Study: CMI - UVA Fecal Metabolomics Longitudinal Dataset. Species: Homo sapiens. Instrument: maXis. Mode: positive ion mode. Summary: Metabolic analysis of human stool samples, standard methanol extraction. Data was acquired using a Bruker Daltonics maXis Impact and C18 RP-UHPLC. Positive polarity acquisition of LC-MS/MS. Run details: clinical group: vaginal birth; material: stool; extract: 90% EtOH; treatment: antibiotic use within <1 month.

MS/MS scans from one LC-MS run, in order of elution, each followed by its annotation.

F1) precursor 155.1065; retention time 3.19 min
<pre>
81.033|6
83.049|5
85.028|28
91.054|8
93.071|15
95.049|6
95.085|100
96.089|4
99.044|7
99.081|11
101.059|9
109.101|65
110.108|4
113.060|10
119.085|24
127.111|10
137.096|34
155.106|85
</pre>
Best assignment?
The ion is C9H15O2+.
Peak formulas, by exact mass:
- 81.033: C5H5O+ loss of C4H10O
- 83.049: C5H7O+ loss of C4H8O
- 85.028: C4H5O2+ loss of C5H10
- 91.054: C7H7+ loss of C2H8O2
- 95.049: C6H7O+ loss of C3H8O
- 95.085: C7H11+ loss of C2H4O2
- 99.044: C5H7O2+ loss of C4H8
- 99.081: C6H11O+ loss of C3H4O
- 101.059: C5H9O2+ loss of C4H6
- 109.101: C8H13+ loss of CH2O2
- 113.060: C6H9O2+ loss of C3H6
- 119.085: C9H11+ loss of 2 H2O
- 127.111: C8H15O+ loss of CO
- 137.096: C9H13O+ loss of H2O
- 155.106: precursor

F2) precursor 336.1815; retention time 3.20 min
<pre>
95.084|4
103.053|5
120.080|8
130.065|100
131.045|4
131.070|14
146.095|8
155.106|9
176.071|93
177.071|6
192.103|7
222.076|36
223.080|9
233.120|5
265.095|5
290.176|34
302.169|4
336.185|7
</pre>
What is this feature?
C18H26NO5+; most likely C18H25NO5 as [M+H]+. No structure assigned. Class: Carboxylic acids and derivatives.
Peak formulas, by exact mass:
- 95.084: C7H11+
- 103.053: C8H7+
- 120.080: C8H10N+
- 130.065: C9H8N+
- 146.095: C10H12N+
- 155.106: C9H15O2+
- 176.071: C10H10NO2+
- 222.076: C11H12NO4+
Possible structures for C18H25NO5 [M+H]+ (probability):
- CCCCCC(=O)CC(NC(Cc1ccccc1)C(=O)O)C(=O)O (in silico) (0.17)
- not listed (0.83)

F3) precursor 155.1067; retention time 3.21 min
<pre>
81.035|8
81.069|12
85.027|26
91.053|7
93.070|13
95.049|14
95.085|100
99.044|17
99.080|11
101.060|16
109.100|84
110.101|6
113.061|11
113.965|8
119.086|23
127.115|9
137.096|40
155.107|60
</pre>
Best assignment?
C9H15O2+; most likely C9H14O2 as [M+H]+. No structure assigned.
Peak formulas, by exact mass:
- 81.069: C6H9+ loss of C3H6O2
- 91.053: C7H7+ loss of C2H8O2
- 93.070: C7H9+ loss of C2H6O2
- 95.049: C6H7O+ loss of C3H8O
- 95.085: C7H11+ loss of C2H4O2
- 99.044: C5H7O2+ loss of C4H8
- 99.080: C6H11O+ loss of C3H4O
- 101.060: C5H9O2+ loss of C4H6
- 109.100: C8H13+ loss of CH2O2
- 119.086: C9H11+ loss of 2 H2O
- 137.096: C9H13O+ loss of H2O
- 155.107: precursor
Possible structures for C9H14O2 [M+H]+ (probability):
- 5-pent-1-enyloxolan-2-one, CCCC=CC1CCC(=O)O1 (0.07)
- 5-(3-methylbut-1-enyl)oxolan-2-one, CC(C)C=CC1CCC(=O)O1 (0.04)
- not listed (0.89)

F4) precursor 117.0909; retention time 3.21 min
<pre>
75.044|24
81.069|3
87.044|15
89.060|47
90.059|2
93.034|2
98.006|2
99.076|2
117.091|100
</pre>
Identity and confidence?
C6H13O2+; most likely C6H12O2 as [M+H]+. No structure assigned. Class: Fatty Acyls.
Peak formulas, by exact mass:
- 75.044: C3H7O2+ loss of C3H6
- 81.069: C6H9+ loss of 2 H2O
- 87.044: C4H7O2+ loss of C2H6
- 89.060: C4H9O2+ loss of C2H4
- 117.091: precursor
Possible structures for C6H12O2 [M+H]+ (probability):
- hexanoate, CCCCCC(=O)O (0.37)
- 4-Methylvaleric acid, CC(C)CCC(=O)O (0.07)
- 2-Methylvaleric Acid, CCCC(C)C(=O)O (0.04)
- 2,2-dimethylbutyric acid, CCC(C)(C)C(=O)O (0.03)
- 2-ethylbutyric acid, CCC(CC)C(=O)O (0.03)
- not listed (0.46)

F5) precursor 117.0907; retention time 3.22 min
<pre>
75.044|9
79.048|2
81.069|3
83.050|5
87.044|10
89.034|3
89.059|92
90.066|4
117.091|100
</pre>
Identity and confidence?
C6H13O2+; most likely C6H12O2 as [M+H]+. No structure assigned. Class: Fatty Acyls.
Peak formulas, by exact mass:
- 75.044: C3H7O2+ loss of C3H6
- 83.050: C5H7O+ loss of CH6O
- 87.044: C4H7O2+ loss of C2H6
- 89.059: C4H9O2+ loss of C2H4
- 117.091: precursor
Possible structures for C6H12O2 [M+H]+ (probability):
- hexanoate, CCCCCC(=O)O (0.37)
- 4-Methylvaleric acid, CC(C)CCC(=O)O (0.07)
- 2-Methylvaleric Acid, CCCC(C)C(=O)O (0.04)
- 2,2-dimethylbutyric acid, CCC(C)(C)C(=O)O (0.03)
- 2-ethylbutyric acid, CCC(CC)C(=O)O (0.03)
- not listed (0.46)

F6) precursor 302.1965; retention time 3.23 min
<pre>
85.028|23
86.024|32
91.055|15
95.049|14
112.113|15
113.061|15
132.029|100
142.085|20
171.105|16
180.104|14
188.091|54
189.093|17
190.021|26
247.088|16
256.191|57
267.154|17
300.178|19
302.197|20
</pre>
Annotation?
The ion is C15H28NO5+.
Peak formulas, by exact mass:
- 85.028: C4H5O2+
- 86.024: C3H4NO2+
- 91.055: C7H7+
- 95.049: C6H7O+
- 132.029: C4H6NO4+
- 171.105: C12H13N+•
- 188.091: C8H14NO4+
- 256.191: C14H26NO3+ loss of CH2O2
- 302.197: precursor

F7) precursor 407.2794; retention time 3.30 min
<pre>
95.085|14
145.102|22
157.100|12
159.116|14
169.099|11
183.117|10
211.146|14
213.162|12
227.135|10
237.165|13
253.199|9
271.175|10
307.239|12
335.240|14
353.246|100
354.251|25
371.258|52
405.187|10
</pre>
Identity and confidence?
The ion is C24H39O5+. Class: Steroids and steroid derivatives.
Peak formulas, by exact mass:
- 95.085: C7H11+
- 145.102: C11H13+
- 157.100: C12H13+
- 159.116: C12H15+
- 183.117: C14H15+
- 353.246: C24H33O2+ loss of 3 H2O
- 371.258: C24H35O3+ loss of 2 H2O
Possible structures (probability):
- 3-alpha-7-beta-12-keto, CC(CCC(=O)O)C1CCC2C3C(O)CC4CC(O)CCC4(C)C3CC(=O)C12C as [M+H]+ (0.07)
- 3alpha,12beta-Dihydroxy-11-oxo-5beta-cholan-24-oic Acid, CC(CCC(=O)O)C1CCC2C3CCC4CC(O)CCC4(C)C3C(=O)C(O)C12C as [M+H]+ (0.06)
- 7-Ketodeoxycholic acid, CC(CCC(=O)O)C1CCC2C3C(=O)CC4CC(O)CCC4(C)C3CC(O)C12C as [M+H]+ (0.04)
- CC(CCC(=O)O)C1CCC2C3C(O)C(O)C4CC(O)CCC4(C)C3CC(O)C12C as [M+H-H2O]+ (0.03)
- not listed (0.80)

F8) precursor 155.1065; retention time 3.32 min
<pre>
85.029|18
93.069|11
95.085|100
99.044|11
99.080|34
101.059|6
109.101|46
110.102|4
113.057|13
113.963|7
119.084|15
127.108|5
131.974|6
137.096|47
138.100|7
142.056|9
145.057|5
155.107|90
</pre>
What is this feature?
C9H15O2+; most likely C9H14O2 as [M+H]+. No structure assigned.
Peak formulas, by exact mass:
- 85.029: C4H5O2+ loss of C5H10
- 93.069: C7H9+ loss of C2H6O2
- 95.085: C7H11+ loss of C2H4O2
- 99.044: C5H7O2+ loss of C4H8
- 99.080: C6H11O+ loss of C3H4O
- 109.101: C8H13+ loss of CH2O2
- 119.084: C9H11+ loss of 2 H2O
- 137.096: C9H13O+ loss of H2O
- 155.107: precursor
Possible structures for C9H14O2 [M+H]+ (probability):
- 5-pent-1-enyloxolan-2-one, CCCC=CC1CCC(=O)O1 (0.07)
- 5-(3-methylbut-1-enyl)oxolan-2-one, CC(C)C=CC1CCC(=O)O1 (0.04)
- not listed (0.89)

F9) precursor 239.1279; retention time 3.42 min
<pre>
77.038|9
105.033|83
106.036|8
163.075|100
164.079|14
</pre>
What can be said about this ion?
C13H19O4+; most likely C13H18O4 as [M+H]+. No structure assigned. Class: Benzene and substituted derivatives.
Peak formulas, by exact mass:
- 77.038: C6H5+
- 105.033: C7H5O+
- 163.075: C10H11O2+ loss of C3H8O2
Possible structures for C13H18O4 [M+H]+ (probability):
- 1-(2-hydroxypropoxy)propan-2-yl benzoate, CC(O)COCC(C)OC(=O)c1ccccc1 (0.30)
- 3-(3-hydroxypropoxy)propyl benzoate, O=C(OCCCOCCCO)c1ccccc1 (0.12)
- 2-(2-hydroxypropoxy)propyl benzoate, CC(O)COC(C)COC(=O)c1ccccc1 (0.06)
- 1-(1-hydroxypropan-2-yloxy)propan-2-yl benzoate, CC(CO)OCC(C)OC(=O)c1ccccc1 (0.06)
- 2-(1-hydroxypropan-2-yloxy)propyl benzoate, CC(CO)OC(C)COC(=O)c1ccccc1 (0.03)
- not listed (0.43)

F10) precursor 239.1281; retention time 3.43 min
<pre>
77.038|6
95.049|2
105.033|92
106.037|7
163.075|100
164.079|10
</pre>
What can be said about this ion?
C13H19O4+; most likely C13H18O4 as [M+H]+. No structure assigned.
Peak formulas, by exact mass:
- 77.038: C6H5+
- 105.033: C7H5O+
- 163.075: C10H11O2+ loss of C3H8O2
Possible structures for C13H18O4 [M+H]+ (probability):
- 1-(2-hydroxypropoxy)propan-2-yl benzoate, CC(O)COCC(C)OC(=O)c1ccccc1 (0.30)
- 3-(3-hydroxypropoxy)propyl benzoate, O=C(OCCCOCCCO)c1ccccc1 (0.12)
- 2-(2-hydroxypropoxy)propyl benzoate, CC(O)COC(C)COC(=O)c1ccccc1 (0.06)
- 1-(1-hydroxypropan-2-yloxy)propan-2-yl benzoate, CC(CO)OCC(C)OC(=O)c1ccccc1 (0.06)
- 2-(1-hydroxypropan-2-yloxy)propyl benzoate, CC(CO)OC(C)COC(=O)c1ccccc1 (0.03)
- not listed (0.43)

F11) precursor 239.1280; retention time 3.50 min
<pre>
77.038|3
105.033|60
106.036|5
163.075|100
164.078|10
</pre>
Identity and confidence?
C13H19O4+; most likely C13H18O4 as [M+H]+. No structure assigned. Class: Benzene and substituted derivatives.
Peak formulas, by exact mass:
- 105.033: C7H5O+
- 163.075: C10H11O2+ loss of C3H8O2
Possible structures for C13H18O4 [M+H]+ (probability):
- 1-(2-hydroxypropoxy)propan-2-yl benzoate, CC(O)COCC(C)OC(=O)c1ccccc1 (0.30)
- 3-(3-hydroxypropoxy)propyl benzoate, O=C(OCCCOCCCO)c1ccccc1 (0.12)
- 2-(2-hydroxypropoxy)propyl benzoate, CC(O)COC(C)COC(=O)c1ccccc1 (0.06)
- 1-(1-hydroxypropan-2-yloxy)propan-2-yl benzoate, CC(CO)OCC(C)OC(=O)c1ccccc1 (0.06)
- 2-(1-hydroxypropan-2-yloxy)propyl benzoate, CC(CO)OC(C)COC(=O)c1ccccc1 (0.03)
- not listed (0.43)

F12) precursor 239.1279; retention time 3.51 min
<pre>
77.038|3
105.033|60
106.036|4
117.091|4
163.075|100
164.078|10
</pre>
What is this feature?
C13H19O4+; most likely C13H18O4 as [M+H]+. No structure assigned. Class: Benzene and substituted derivatives.
Peak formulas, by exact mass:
- 105.033: C7H5O+
- 117.091: C6H13O2+
- 163.075: C10H11O2+ loss of C3H8O2

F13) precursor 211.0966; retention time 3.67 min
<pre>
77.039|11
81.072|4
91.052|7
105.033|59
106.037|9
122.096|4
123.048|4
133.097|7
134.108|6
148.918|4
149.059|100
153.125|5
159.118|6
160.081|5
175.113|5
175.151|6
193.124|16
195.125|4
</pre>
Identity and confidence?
C11H15O4+; most likely C11H14O4 as [M+H]+. No structure assigned. Class: Benzene and substituted derivatives.
Peak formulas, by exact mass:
- 105.033: C7H5O+
- 149.059: C9H9O2+ loss of C2H6O2
Possible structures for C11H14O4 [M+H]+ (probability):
- 2-(2-Hydroxyethoxy)ethyl benzoate, O=C(OCCOCCO)c1ccccc1 (0.39)
- 2-(methoxymethoxy)ethyl benzoate, COCOCCOC(=O)c1ccccc1 (0.18)
- not listed (0.43)

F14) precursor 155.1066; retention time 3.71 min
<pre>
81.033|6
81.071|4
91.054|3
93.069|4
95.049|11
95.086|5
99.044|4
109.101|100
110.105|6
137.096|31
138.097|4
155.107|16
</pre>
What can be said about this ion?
The ion is C9H15O2+.
Peak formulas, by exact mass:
- 81.033: C5H5O+ loss of C4H10O
- 95.049: C6H7O+ loss of C3H8O
- 95.086: C7H11+ loss of C2H4O2
- 99.044: C5H7O2+ loss of C4H8
- 109.101: C8H13+ loss of CH2O2
- 137.096: C9H13O+ loss of H2O
- 155.107: precursor

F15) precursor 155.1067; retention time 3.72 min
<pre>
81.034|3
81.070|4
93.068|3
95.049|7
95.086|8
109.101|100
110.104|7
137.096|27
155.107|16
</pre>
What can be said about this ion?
The ion is C9H15O2+.
Peak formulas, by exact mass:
- 81.070: C6H9+ loss of C3H6O2
- 95.049: C6H7O+ loss of C3H8O
- 95.086: C7H11+ loss of C2H4O2
- 109.101: C8H13+ loss of CH2O2
- 137.096: C9H13O+ loss of H2O
- 155.107: precursor

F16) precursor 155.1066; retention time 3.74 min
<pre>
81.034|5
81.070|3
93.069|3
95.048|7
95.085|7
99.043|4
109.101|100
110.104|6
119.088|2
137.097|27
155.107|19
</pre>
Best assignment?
C9H15O2+; most likely C9H14O2 as [M+H]+. No structure assigned.
Peak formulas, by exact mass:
- 81.034: C5H5O+ loss of C4H10O
- 95.048: C6H7O+ loss of C3H8O
- 95.085: C7H11+ loss of C2H4O2
- 109.101: C8H13+ loss of CH2O2
- 137.097: C9H13O+ loss of H2O
- 155.107: precursor
Possible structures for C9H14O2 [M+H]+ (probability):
- 2-nonen-4-olide, CCCCCC1C=CC(=O)O1 (0.43)
- 2-butan-2-yl-2,3-dihydropyran-6-one, CCC(C)C1CC=CC(=O)O1 (0.05)
- 2-butyl-3-methyl-2H-furan-5-one, CCCCC1OC(=O)C=C1C (0.03)
- not listed (0.49)

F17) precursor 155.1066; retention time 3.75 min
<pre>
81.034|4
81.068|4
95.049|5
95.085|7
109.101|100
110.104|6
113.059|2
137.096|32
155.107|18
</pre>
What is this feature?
C9H15O2+; most likely C9H14O2 as [M+H]+. No structure assigned.
Peak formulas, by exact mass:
- 81.034: C5H5O+ loss of C4H10O
- 95.049: C6H7O+ loss of C3H8O
- 95.085: C7H11+ loss of C2H4O2
- 109.101: C8H13+ loss of CH2O2
- 137.096: C9H13O+ loss of H2O
- 155.107: precursor
Possible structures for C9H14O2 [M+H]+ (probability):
- 2-nonen-4-olide, CCCCCC1C=CC(=O)O1 (0.43)
- 2-butan-2-yl-2,3-dihydropyran-6-one, CCC(C)C1CC=CC(=O)O1 (0.05)
- 2-butyl-3-methyl-2H-furan-5-one, CCCCC1OC(=O)C=C1C (0.03)
- not listed (0.49)

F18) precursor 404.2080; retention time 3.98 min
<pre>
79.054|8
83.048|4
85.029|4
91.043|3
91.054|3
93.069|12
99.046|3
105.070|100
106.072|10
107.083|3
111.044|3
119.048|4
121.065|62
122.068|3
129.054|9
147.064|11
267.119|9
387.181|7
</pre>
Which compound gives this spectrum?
C22H30NO6+; most likely C22H26O6 as [M+NH4]+. No structure assigned.
Peak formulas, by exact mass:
- 79.054: C6H7+
- 83.048: C5H7O+
- 93.069: C7H9+
- 105.070: C8H9+
- 121.065: C8H9O+
- 129.054: C6H9O3+
- 147.064: C6H11O4+
- 387.181: C22H27O6+ loss of NH3
Possible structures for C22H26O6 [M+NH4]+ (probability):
- Cc1ccc(C2OC3COC(c4ccc(C)cc4)OC3C(C(O)CO)O2)cc1 (0.47)
- Cc1ccc(C2OCC(C(O)C(O)C3COC(c4ccc(C)cc4)O3)O2)cc1 (0.09)
- Cc1ccccc1C1OC2COC(c3ccccc3C)OC2C(C(O)CO)O1 (0.04)
- Cc1ccc(C2OCC(C3OC(c4ccc(C)cc4)OC3C(O)CO)O2)cc1 (0.03)
- not listed (0.37)

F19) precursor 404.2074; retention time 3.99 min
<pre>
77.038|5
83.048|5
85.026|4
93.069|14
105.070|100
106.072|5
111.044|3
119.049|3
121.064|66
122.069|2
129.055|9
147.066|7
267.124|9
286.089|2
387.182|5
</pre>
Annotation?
C22H30NO6+; most likely C22H26O6 as [M+NH4]+. No structure assigned.
Peak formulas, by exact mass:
- 77.038: C6H5+
- 93.069: C7H9+
- 105.070: C8H9+
- 121.064: C8H9O+
- 129.055: C6H9O3+
- 147.066: C6H11O4+
Possible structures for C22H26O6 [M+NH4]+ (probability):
- Cc1ccc(C2OC3COC(c4ccc(C)cc4)OC3C(C(O)CO)O2)cc1 (0.47)
- Cc1ccc(C2OCC(C(O)C(O)C3COC(c4ccc(C)cc4)O3)O2)cc1 (0.09)
- Cc1ccccc1C1OC2COC(c3ccccc3C)OC2C(C(O)CO)O1 (0.04)
- Cc1ccc(C2OCC(C3OC(c4ccc(C)cc4)OC3C(O)CO)O2)cc1 (0.03)
- not listed (0.37)

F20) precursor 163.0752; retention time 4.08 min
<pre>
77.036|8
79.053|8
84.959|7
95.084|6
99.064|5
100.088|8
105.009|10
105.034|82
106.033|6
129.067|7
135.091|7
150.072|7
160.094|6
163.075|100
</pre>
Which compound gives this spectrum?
C10H11O2+; most likely C10H10O2 as [M+H]+. No structure assigned.
Peak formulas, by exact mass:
- 79.053: C6H7+ loss of C4H4O2
- 105.034: C7H5O+ loss of C3H6O
- 163.075: precursor
Possible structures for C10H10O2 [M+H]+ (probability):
- Allyl benzoate, C=CCOC(=O)c1ccccc1 (0.32)
- Benzoylacetone, CC(=O)CC(=O)c1ccccc1 (0.19)
- 1-(7-methoxycyclohepta-1,3,4,6-tetraen-1-yl)ethanone, COC1=CC=C=CC=C1C(C)=O (0.17)
- not listed (0.32)

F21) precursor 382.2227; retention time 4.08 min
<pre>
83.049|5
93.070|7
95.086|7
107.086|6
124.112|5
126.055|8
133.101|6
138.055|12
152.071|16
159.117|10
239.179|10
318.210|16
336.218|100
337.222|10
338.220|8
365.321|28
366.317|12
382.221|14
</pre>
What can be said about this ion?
The ion is C20H32NO6+.
Peak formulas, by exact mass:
- 83.049: C5H7O+
- 93.070: C7H9+
- 95.086: C7H11+
- 107.086: C8H11+
- 124.112: C8H14N+
- 126.055: C6H8NO2+
- 133.101: C10H13+
- 138.055: C7H8NO2+
- 152.071: C8H10NO2+
- 159.117: C12H15+
- 239.179: C18H23+
- 336.218: C19H30NO4+ loss of CH2O2
- 382.221: precursor

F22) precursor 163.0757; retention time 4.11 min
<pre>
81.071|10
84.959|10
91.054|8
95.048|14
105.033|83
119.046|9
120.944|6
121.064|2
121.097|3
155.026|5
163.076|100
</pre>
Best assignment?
The ion is C10H11O2+. Possibly formed in the source.
Peak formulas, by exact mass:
- 91.054: C7H7+ loss of C3H4O2
- 95.048: C6H7O+ loss of C4H4O
- 105.033: C7H5O+ loss of C3H6O
- 163.076: precursor

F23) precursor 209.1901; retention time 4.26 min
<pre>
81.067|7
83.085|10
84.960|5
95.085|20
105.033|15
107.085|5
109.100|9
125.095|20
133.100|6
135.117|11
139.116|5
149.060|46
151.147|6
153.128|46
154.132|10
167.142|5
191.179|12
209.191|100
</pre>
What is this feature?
The ion is C14H25O+.
Peak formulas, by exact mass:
- 83.085: C6H11+
- 95.085: C7H11+
- 107.085: C8H11+
- 109.100: C8H13+
- 125.095: C8H13O+ loss of C6H12
- 135.117: C10H15+ loss of C4H10O
- 153.128: C10H17O+ loss of C4H8
- 191.179: C14H23+ loss of H2O
- 209.191: precursor
Possible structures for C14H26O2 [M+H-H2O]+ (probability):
- 2,4,7,9-Tetramethyl-5-decyne-4,7-diol, CC(C)CC(C)(O)C#CC(C)(O)CC(C)C (0.30)
- not listed (0.70)

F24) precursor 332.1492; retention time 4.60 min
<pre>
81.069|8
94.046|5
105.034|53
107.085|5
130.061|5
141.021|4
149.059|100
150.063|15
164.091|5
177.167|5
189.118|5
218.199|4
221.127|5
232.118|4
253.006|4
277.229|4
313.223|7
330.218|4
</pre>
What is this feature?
The ion is C18H22NO5+.
Peak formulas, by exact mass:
- 81.069: C6H9+
- 105.034: C7H5O+
- 107.085: C8H11+
- 149.059: C9H9O2+
- 164.091: C6H14NO4+
- 232.118: C10H18NO5+

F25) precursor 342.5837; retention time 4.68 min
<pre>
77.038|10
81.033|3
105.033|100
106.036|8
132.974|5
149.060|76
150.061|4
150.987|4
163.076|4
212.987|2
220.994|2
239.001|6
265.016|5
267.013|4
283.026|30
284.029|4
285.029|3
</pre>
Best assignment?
No confident match or formula.

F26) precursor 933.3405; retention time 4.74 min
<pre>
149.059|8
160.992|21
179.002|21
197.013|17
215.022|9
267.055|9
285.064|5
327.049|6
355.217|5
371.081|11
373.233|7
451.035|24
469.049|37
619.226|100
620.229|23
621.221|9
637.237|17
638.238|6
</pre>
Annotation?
Unknown.

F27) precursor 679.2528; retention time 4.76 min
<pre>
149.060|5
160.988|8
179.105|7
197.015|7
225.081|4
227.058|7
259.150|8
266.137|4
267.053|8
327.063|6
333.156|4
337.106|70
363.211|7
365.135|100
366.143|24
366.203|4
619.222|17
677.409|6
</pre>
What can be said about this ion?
No confident match or formula.

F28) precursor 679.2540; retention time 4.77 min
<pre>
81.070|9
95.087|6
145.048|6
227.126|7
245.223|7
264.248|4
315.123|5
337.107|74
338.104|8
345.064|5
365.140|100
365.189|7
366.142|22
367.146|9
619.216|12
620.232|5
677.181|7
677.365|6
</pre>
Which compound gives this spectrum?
Not annotated.

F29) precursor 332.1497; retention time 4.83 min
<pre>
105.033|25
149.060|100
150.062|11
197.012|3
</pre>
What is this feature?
Best structure, with high confidence: Diethylene glycol dibenzoate, O=C(OCCOCCOC(=O)c1ccccc1)c1ccccc1 (C18H18O5, [M+NH4]+).
Peak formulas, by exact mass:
- 105.033: C7H5O+ benzoyl
- 149.060: C9H9O2+ (piece *CCOC(=O)c1ccccc1)
Possible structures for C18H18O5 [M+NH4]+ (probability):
- Diethylene glycol dibenzoate, O=C(OCCOCCOC(=O)c1ccccc1)c1ccccc1 (0.97)
- not listed (0.03)
